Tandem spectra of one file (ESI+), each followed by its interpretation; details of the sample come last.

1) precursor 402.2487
81.070 (0.14)(C6H9+)  85.065 (0.19)(C5H9O+)  93.070 (0.18)(C7H9+)  95.086 (0.21)(C7H11+)  97.065 (0.13)(C6H9O+)  99.044 (0.50)(C5H7O2+)  107.086 (0.21)(C8H11+)  109.065 (0.22)(C7H9O+)  111.081 (0.14)(C7H11O+)  121.101 (0.14)  123.081 (0.41)  125.096 (0.29)  137.096 (0.16)(C9H13O+)  149.096 (0.16)(C10H13O+)  165.091 (0.46)(C10H13O2+)  183.102 (0.36)(C10H15O3+)  189.128 (0.12)(C13H17O+)  207.065 (0.13)(C11H11O4+)  249.149 (0.13)  267.159 (0.30)(C15H23O4+)  331.191 (0.44)(C20H27O4+ loss of H9NO3)  349.202 (1.00)(C20H29O5+ loss of 2 H2O + NH3)
Ion C20H36NO7+, likely [M+NH4]+ of C20H32O7; structure open. RT 3.3 min.

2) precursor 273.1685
57.034 (0.16)(C3H5O+)  67.055 (0.17)(C5H7+)  69.070 (0.39)(C5H9+)  71.049 (0.14)(C4H7O+)  79.055 (0.14)(C6H7+)  81.070 (0.33)(C6H9+)  83.086 (0.20)(C6H11+)  93.070 (0.32)(C7H9+)  95.086 (0.35)(C7H11+)  97.065 (0.31)(C6H9O+)  107.086 (0.37)(C8H11+)  109.101 (0.24)(C8H13+)  111.081 (0.14)(C7H11O+)  121.065 (0.16)(C8H9O+)  121.101 (0.23)  133.101 (0.13)(C10H13+)  135.117 (1.00)(C10H15+)  145.101 (0.13)(C11H13+)  153.128 (0.56)(C10H17O+)  163.112 (0.13)(C11H15O+)  217.144 (0.72)(C11H21O4+ loss of C3H4O)  273.169 (0.72)(precursor)
Ion formula C14H25O5+; adduct and structure open. This ion alone may not settle the call. RT 3.3 min.

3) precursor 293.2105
71.050 (0.54)(C4H7O+)  85.065 (0.30)(C5H9O+)  93.070 (0.31)(C7H9+)  95.086 (0.31)(C7H11+)  99.044 (0.30)(C5H7O2+)  105.070 (0.84)(C8H9+)  107.086 (1.00)(C8H11+)  119.086 (0.31)(C9H11+)  123.081 (0.68)  125.096 (0.52)  127.112 (0.73)(C8H15O+)  132.081 (0.43)  133.101 (0.30)(C10H13+)  149.096 (0.34)(C10H13O+)  155.107 (0.42)(C9H15O2+)  175.148 (0.56)(C13H19+)  178.086 (0.32)  189.128 (0.46)(C13H17O+)  193.159 (0.80)(C13H21O+)  211.169 (0.38)(C13H23O2+ loss of C5H6O)  275.200 (0.32)(C18H27O2+ loss of H2O)  293.211 (0.35)(precursor)
Ion formula C18H29O3+; adduct and structure open. RT 3.3 min.

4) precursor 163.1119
55.018 (0.10)(C3H3O+)  67.055 (0.12)(C5H7+ loss of C6H8O)  79.055 (0.32)(C6H7+ loss of C5H8O)  81.070 (0.15)(C6H9+ loss of C5H6O)  91.054 (0.12)(C7H7+ loss of C4H8O)  93.070 (0.49)(C7H9+ loss of C4H6O)  95.049 (0.09)(C6H7O+ loss of C5H8)  95.086 (0.14)(C7H11+ loss of C4H4O)  105.070 (0.18)(C8H9+ loss of C3H6O)  107.049 (0.17)(C7H7O+ loss of C4H8)  107.086 (0.43)(C8H11+ loss of C3H4O)  116.966 (0.09)  117.070 (0.32)(C9H9+ loss of C2H6O)  119.086 (0.20)(C9H11+ loss of C2H4O)  121.065 (0.17)(C8H9O+ loss of C3H6)  121.101 (0.15)  135.081 (0.11)(C9H11O+ loss of C2H4)  135.117 (0.36)(C10H15+ loss of CO)  139.982 (0.22)  140.030 (0.12)  145.101 (0.61)(C11H13+ loss of H2O)  163.112 (1.00)(precursor)
Ion formula C11H15O+; adduct and structure open. RT 3.4 min.

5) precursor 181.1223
55.055 (0.20)(C4H7+)  56.965 (0.62)  67.055 (0.27)(C5H7+)  71.050 (0.23)(C4H7O+)  79.055 (0.40)(C6H7+)  81.070 (0.33)(C6H9+)  85.029 (0.45)(C4H5O2+ loss of C7H12)  93.070 (0.70)(C7H9+ loss of C4H8O2)  95.049 (0.21)(C6H7O+ loss of C5H10O)  95.086 (0.81)(C7H11+ loss of C4H6O2)  97.992 (0.25)  107.086 (0.56)(C8H11+ loss of C3H6O2)  121.065 (0.28)(C8H9O+ loss of C3H8O)  121.101 (0.61)  123.081 (0.20)  135.081 (0.30)(C9H11O+ loss of C2H6O)  135.117 (0.91)(C10H15+ loss of CH2O2)  145.101 (0.49)(C11H13+ loss of 2 H2O)  163.076 (0.21)  163.112 (1.00)(C11H15O+ loss of H2O)  171.065 (0.23)  181.122 (0.51)(precursor)
Ion formula C11H17O2+; adduct and structure open. RT 3.4 min.

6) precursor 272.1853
67.055 (0.60)(C5H7+)  69.070 (0.53)(C5H9+)  71.050 (0.53)(C4H7O+)  73.065 (0.43)(C4H9O+)  81.070 (0.96)(C6H9+)  83.086 (0.53)(C6H11+)  93.070 (0.86)(C7H9+)  95.086 (1.00)(C7H11+)  107.049 (0.78)(C7H7O+)  107.086 (0.77)(C8H11+)  109.065 (0.58)(C7H9O+)  109.101 (0.88)(C8H13+)  111.081 (0.54)(C7H11O+)  119.086 (0.65)(C9H11+)  121.065 (0.64)(C8H9O+)  121.101 (0.61)  123.117 (0.45)(C9H15+)  133.101 (0.60)(C10H13+)  135.102 (0.57)(C6H15O3+)  135.117 (0.94)(C10H15+)  163.112 (0.45)(C11H15O+)  237.148 (0.59)(C14H21O3+ loss of H2O + NH3)
Ion formula C14H26NO4+; adduct and structure open. RT 3.4 min.

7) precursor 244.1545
55.055 (0.03)  67.055 (0.02)  79.055 (0.03)  81.070 (0.04)(C6H9+)  83.086 (0.04)  93.070 (0.05)(C7H9+)  95.049 (0.03)  95.086 (0.09)(C7H11+)  97.101 (0.05)(C7H13+)  101.060 (0.04)  107.086 (0.06)(C8H11+)  119.086 (0.03)  121.101 (0.05)  125.096 (0.05)  135.117 (0.20)(C10H15+)  145.101 (0.09)(C11H13+ loss of CH9NO4)  163.112 (0.35)(C11H15O+ loss of CH7NO3)  181.122 (0.08)(C11H17O2+ loss of CH5NO2)  189.112 (0.03)  209.117 (0.05)(C12H17O3+ loss of H2O + NH3)  227.128 (1.00)(C12H19O4+ loss of NH3)  228.131 (0.05)
Ion formula C12H22NO4+; adduct and structure open. RT 3.4 min.

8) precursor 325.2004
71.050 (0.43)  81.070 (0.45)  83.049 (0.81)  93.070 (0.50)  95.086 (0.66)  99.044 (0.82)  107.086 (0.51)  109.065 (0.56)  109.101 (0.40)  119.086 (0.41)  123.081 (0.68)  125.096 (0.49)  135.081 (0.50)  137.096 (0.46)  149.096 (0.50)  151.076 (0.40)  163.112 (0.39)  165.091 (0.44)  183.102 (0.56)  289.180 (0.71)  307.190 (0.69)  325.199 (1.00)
Unknown. RT 3.4 min.

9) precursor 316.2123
71.050 (0.22)(C4H7O+)  81.070 (0.20)(C6H9+)  93.070 (0.12)(C7H9+)  95.086 (0.20)(C7H11+)  97.065 (0.15)(C6H9O+)  99.044 (0.18)(C5H7O2+)  107.049 (0.35)(C7H7O+)  107.086 (0.16)(C8H11+)  109.065 (0.19)(C7H9O+)  109.102 (0.12)(C8H13+)  127.112 (0.65)(C8H15O+)  133.065 (0.20)(C9H9O+)  133.101 (0.14)(C10H13+)  135.080 (0.14)(C9H11O+)  155.107 (0.64)(C9H15O2+)  177.091 (0.31)  183.102 (0.13)(C10H15O3+)  195.102 (0.33)  221.154 (0.14)(C14H21O2+ loss of C2H9NO3)  245.154 (0.43)(C16H21O2+ loss of H9NO3)  263.164 (0.52)(C16H23O3+ loss of 2 H2O + NH3)  281.175 (1.00)(C16H25O4+ loss of H2O + NH3)
Ion C16H30NO5+, likely [M+NH4]+ of C16H26O5; structure open. RT 3.4 min.

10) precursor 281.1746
71.050 (0.35)(C4H7O+)  81.070 (0.19)(C6H9+)  93.070 (0.15)(C7H9+)  95.086 (0.21)(C7H11+)  99.044 (0.15)(C5H7O2+)  99.081 (0.14)(C6H11O+)  107.086 (0.15)(C8H11+)  109.065 (0.15)(C7H9O+)  119.086 (0.13)(C9H11+)  123.080 (0.15)  127.112 (1.00)(C8H15O+)  131.086 (0.16)(C10H11+)  133.102 (0.16)(C10H13+)  135.081 (0.19)(C9H11O+)  151.112 (0.15)(C10H15O+)  155.107 (0.54)(C9H15O2+)  159.081 (0.24)  177.091 (0.54)(C11H13O2+)  195.102 (0.24)(C11H15O3+ loss of C5H10O)  245.154 (0.41)(C16H21O2+ loss of 2 H2O)  263.164 (0.30)(C16H23O3+ loss of H2O)  281.173 (0.40)(precursor)
Ion formula C16H25O4+; adduct and structure open. RT 3.4 min.

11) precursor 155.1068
55.055 (0.20)(C4H7+)  67.055 (0.38)(C5H7+ loss of C4H8O2)  69.034 (0.07)(C4H5O+ loss of C5H10O)  69.070 (0.07)(C5H9+ loss of C4H6O2)  71.050 (0.23)(C4H7O+ loss of C5H8O)  71.086 (0.39)(C5H11+ loss of C4H4O2)  72.938 (0.06)  81.070 (0.08)(C6H9+ loss of C3H6O2)  85.029 (0.33)(C4H5O2+ loss of C5H10)  91.054 (0.08)(C7H7+ loss of C2H8O2)  93.070 (0.19)(C7H9+ loss of C2H6O2)  95.049 (0.09)(C6H7O+ loss of C3H8O)  95.086 (1.00)(C7H11+ loss of C2H4O2)  99.044 (0.07)(C5H7O2+ loss of C4H8)  99.081 (0.21)(C6H11O+ loss of C3H4O)  109.101 (0.43)(C8H13+ loss of CH2O2)  113.964 (0.12)  119.086 (0.11)(C9H11+ loss of 2 H2O)  127.112 (0.11)(C8H15O+ loss of CO)  131.974 (0.06)  137.096 (0.12)(C9H13O+ loss of H2O)  155.107 (0.08)(precursor)
Ion formula C9H15O2+; adduct and structure open. RT 3.4 min.

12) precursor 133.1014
55.055 (0.03)  79.054 (0.03)  88.023 (0.02)  89.002 (0.06)  91.054 (0.38)(C7H7+ loss of C3H6)  98.007 (0.05)  105.070 (1.00)(C8H9+ loss of C2H4)  106.073 (0.04)  122.019 (0.02)  131.086 (0.05)  133.101 (0.94)(precursor)
Ion formula C10H13+; adduct and structure open. RT 3.5 min.

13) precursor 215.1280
55.018 (0.06)(C3H3O+)  67.055 (0.15)(C5H7+)  69.070 (0.11)(C5H9+)  81.070 (0.23)(C6H9+)  83.049 (0.07)(C5H7O+)  91.054 (0.17)(C7H7+)  93.070 (0.14)(C7H9+)  95.086 (0.20)(C7H11+)  99.044 (0.09)(C5H7O2+)  105.070 (0.19)(C8H9+)  107.086 (0.29)(C8H11+)  109.065 (0.06)(C7H9O+)  109.101 (0.61)(C8H13+)  113.060 (0.06)(C6H9O2+)  123.081 (0.14)  123.117 (0.11)(C9H15+ loss of C2H4O4)  133.101 (1.00)(C10H13+ loss of CH6O4)  151.076 (0.08)(C9H11O2+ loss of C2H8O2)  151.112 (0.57)(C10H15O+ loss of CH2O2 + H2O)  155.107 (0.06)(C9H15O2+ loss of C2H4O2)  169.123 (0.07)(C10H17O2+ loss of CH2O2)  215.127 (0.08)(precursor)
Ion formula C11H19O4+; adduct and structure open. RT 3.5 min.

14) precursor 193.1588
69.070 (0.02)  71.050 (0.03)  81.070 (0.07)(C6H9+)  91.054 (0.03)  93.070 (0.18)(C7H9+)  95.086 (0.06)(C7H11+ loss of C6H10O)  105.070 (0.08)(C8H9+ loss of C5H12O)  107.086 (0.23)(C8H11+ loss of C5H10O)  109.101 (0.03)  119.086 (0.19)(C9H11+ loss of C4H10O)  123.081 (0.03)  123.117 (0.05)(C9H15+ loss of C4H6O)  133.101 (0.38)(C10H13+ loss of C3H8O)  135.081 (0.02)  135.117 (1.00)(C10H15+ loss of C3H6O)  136.120 (0.04)  137.096 (0.05)(C9H13O+ loss of C4H8)  147.117 (0.07)(C11H15+ loss of C2H6O)  175.114 (0.03)  175.148 (0.43)(C13H19+ loss of H2O)  176.152 (0.03)  193.159 (0.18)(precursor)
Ion formula C13H21O+; adduct and structure open. RT 3.5 min.

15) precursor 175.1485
55.055 (0.07)(C4H7+)  56.965 (0.10)  69.070 (0.13)(C5H9+)  81.070 (0.15)(C6H9+ loss of C7H10)  83.086 (0.07)(C6H11+ loss of C7H8)  91.054 (0.06)(C7H7+ loss of C6H12)  93.070 (0.07)(C7H9+ loss of C6H10)  95.086 (0.13)(C7H11+ loss of C6H8)  105.070 (0.21)(C8H9+ loss of C5H10)  107.086 (0.07)(C8H11+ loss of C5H8)  108.033 (0.03)  117.039 (0.13)  119.086 (0.57)(C9H11+ loss of C4H8)  131.086 (0.03)(C10H11+ loss of C3H8)  133.101 (0.70)(C10H13+ loss of C3H6)  134.067 (0.07)  134.105 (0.04)  143.073 (0.12)  147.117 (0.13)(C11H15+ loss of C2H4)  152.078 (0.06)  157.101 (0.04)  175.148 (1.00)(precursor)
Ion formula C13H19+; adduct and structure open. RT 3.5 min.

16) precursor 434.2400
81.071 (0.08)  83.087 (0.12)  95.086 (0.09)(C7H11+)  111.081 (0.11)(C7H11O+)  123.081 (0.32)  125.096 (0.08)  141.091 (0.09)(C8H13O2+)  151.076 (0.07)(C9H11O2+)  157.086 (0.09)(C8H13O3+)  169.086 (0.05)(C9H13O3+)  173.118 (0.05)(C9H17O3+)  175.097 (0.21)(C8H15O4+)  187.097 (0.12)(C9H15O4+)  189.112 (0.05)(C9H17O4+)  213.112 (1.00)(C11H17O4+)  214.116 (0.05)  227.128 (0.12)(C12H19O4+)  231.123 (0.23)(C11H19O5+)  243.123 (0.13)(C12H19O5+)  245.138 (0.06)(C12H21O5+)  399.202 (0.45)(C20H31O8+ loss of H2O + NH3)  400.205 (0.04)
Ion C20H36NO9+, likely [M+NH4]+ of C20H32O9; structure open. RT 3.5 min.

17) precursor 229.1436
67.055 (0.24)(C5H7+)  69.070 (0.08)(C5H9+)  81.070 (0.28)(C6H9+)  91.054 (0.13)(C7H7+)  93.070 (0.08)(C7H9+)  95.086 (0.11)(C7H11+)  105.070 (0.20)(C8H9+)  107.086 (0.12)(C8H11+)  109.065 (0.08)(C7H9O+)  109.101 (0.37)(C8H13+)  119.086 (0.19)(C9H11+)  121.101 (0.14)  123.117 (0.22)(C9H15+)  125.096 (0.09)  133.101 (0.09)(C10H13+ loss of C2H8O4)  147.117 (0.98)(C11H15+ loss of CH6O4)  157.102 (0.14)(C12H13+ loss of H8O4)  165.128 (0.43)(C11H17O+ loss of CH2O2 + H2O)  173.117 (0.07)  175.112 (0.25)(C12H15O+ loss of 3 H2O)  193.122 (0.09)(C12H17O2+ loss of 2 H2O)  229.144 (1.00)(precursor)
C12H20O4, [M+H]+: FA 12:2;O2 or an isomer (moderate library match). The places of the oxygens and of any double bond are not determined. RT 3.5 min.

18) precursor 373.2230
55.055 (0.38)(C4H7+)  67.055 (0.11)(C5H7+)  69.070 (0.17)(C5H9+)  79.055 (0.15)(C6H7+)  81.070 (0.10)(C6H9+)  83.086 (1.00)(C6H11+)  93.070 (0.13)(C7H9+)  97.101 (0.48)(C7H13+)  107.086 (0.18)(C8H11+)  111.081 (0.43)(C7H11O+)  125.096 (0.54)  129.091 (0.19)(C7H13O2+)  139.076 (0.10)(C8H11O2+)  143.107 (0.07)(C8H15O2+)  153.091 (0.06)(C9H13O2+)  157.086 (0.16)(C8H13O3+)  175.097 (0.45)(C8H15O4+)  189.112 (0.25)(C9H17O4+)  213.112 (0.08)(C11H17O4+)  245.138 (0.19)(C12H21O5+)  355.212 (0.07)(C19H31O6+ loss of H2O)  373.224 (0.34)(precursor)
Best ion formula, uncertain: C19H33O7+. RT 3.5 min.

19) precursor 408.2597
55.055 (0.18)(C4H7+)  69.070 (0.10)(C5H9+)  83.086 (0.73)(C6H11+)  93.070 (0.10)(C7H9+)  97.101 (0.44)(C7H13+)  107.086 (0.17)(C8H11+)  111.081 (0.47)(C7H11O+)  125.096 (0.63)  129.091 (0.22)(C7H13O2+)  139.075 (0.11)(C8H11O2+)  143.107 (0.11)(C8H15O2+)  157.086 (0.23)(C8H13O3+)  175.097 (0.64)(C8H15O4+)  189.112 (0.43)(C9H17O4+)  203.128 (0.57)(C10H19O4+)  213.112 (0.30)(C11H17O4+)  217.144 (0.71)(C11H21O4+)  227.128 (0.28)  231.123 (0.63)(C11H19O5+)  245.138 (0.80)(C12H21O5+)  355.212 (0.30)(C19H31O6+ loss of 2 H2O + NH3)  373.223 (1.00)(C19H33O7+ loss of H2O + NH3)
Ion C19H38NO8+, likely [M+NH4]+ of C19H34O8; structure open. RT 3.5 min.

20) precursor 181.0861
55.018 (0.02)  56.965 (0.10)  71.050 (0.05)(C4H7O+)  79.054 (0.05)  91.054 (0.03)  93.070 (0.11)  95.049 (0.05)  97.991 (0.03)  99.044 (0.44)(C5H7O2+ loss of C5H6O)  107.049 (0.08)  107.086 (0.15)(C8H11+ loss of C2H2O3)  116.002 (0.02)  117.070 (0.06)  121.065 (0.22)(C8H9O+ loss of C2H4O2)  121.101 (0.04)  135.081 (1.00)(C9H11O+ loss of CH2O2)  136.084 (0.04)  163.076 (0.48)(C10H11O2+ loss of H2O)  164.079 (0.02)  181.086 (0.34)(precursor)
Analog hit: Phloroglucinol | Oc1cc(O)cc(O)c1 | [M+H]+ | delta +54.0470 | +C4H6. So [M+H]+ of C10H12O3. The link is tentative. RT 3.5 min.

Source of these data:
Sample origin: Homo sapiens
Instrument: Q Exactive
Study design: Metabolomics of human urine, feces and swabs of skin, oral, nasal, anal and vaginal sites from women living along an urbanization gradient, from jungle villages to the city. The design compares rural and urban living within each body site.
Sample metadata: material: vagina; extract: ethanol-water (9:1); method: C18 positive ESI, Q Exactive; clinical group: healthy
Title: Amerindians UrbanizationGradient
Keywords: feces, urine, skin, urban
Repository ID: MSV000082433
